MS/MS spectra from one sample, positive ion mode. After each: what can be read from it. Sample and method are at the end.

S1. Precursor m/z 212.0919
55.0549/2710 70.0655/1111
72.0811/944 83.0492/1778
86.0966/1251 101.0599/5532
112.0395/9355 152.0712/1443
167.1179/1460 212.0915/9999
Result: Ion C10H14NO4+, likely [M+H]+ of C10H13NO4; structure open. Retention time: 0.5 min.
Fragment ions: 212.0915 C10H14NO4+ (precursor); 152.0712 C8H10NO2+ (loss of C2H4O2); 112.0395 C5H6NO2+; 101.0599 C5H9O2+; 83.0492 C5H7O+; 72.0811 C4H10N+; 70.0655 C4H8N+; 55.0549 C4H7+

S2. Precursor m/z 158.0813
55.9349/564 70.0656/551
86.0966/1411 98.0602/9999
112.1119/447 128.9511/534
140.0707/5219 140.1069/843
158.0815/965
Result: Ion C7H12NO3+, likely [M+H]+ of C7H11NO3; structure open. Retention time: 0.5 min.
Fragment ions: 158.0815 C7H12NO3+ (precursor); 140.0707 C7H10NO2+ (loss of H2O); 98.0602 C5H8NO+ (loss of C2H4O2); 86.0966 C5H12N+ (loss of C2O3); 70.0656 C4H8N+ (loss of C3H4O3)
Chance of each structure for C7H11NO3 [M+H]+: N-acetylproline, CC(=O)N1CCCC1C(=O)O: 7%; 2-oxo-1-pyrrolidinepropionate, O=C(O)CCN1CCCC1=O: 5%; none of these: 88%

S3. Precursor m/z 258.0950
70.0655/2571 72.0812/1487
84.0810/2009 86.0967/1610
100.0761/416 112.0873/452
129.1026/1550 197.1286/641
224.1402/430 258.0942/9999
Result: Ion formula C9H17NNaO6+; adduct and structure open. This ion alone may not settle the call. Retention time: 0.5 min.
Fragment ions: 258.0942 C9H17NNaO6+ (precursor); 100.0761 C5H10NO+; 86.0967 C5H12N+; 84.0810 C5H10N+; 72.0812 C4H10N+; 70.0655 C4H8N+

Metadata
Organism or sample type: Rattus norvegicus
Acquired on: Q Exactive
Preparation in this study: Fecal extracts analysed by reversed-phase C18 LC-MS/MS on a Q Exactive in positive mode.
Run details: treatment: prebiotic diet; material: feces; setting: chronic disruption of rhythms
Dataset: ONR Primary - Rat - fecal
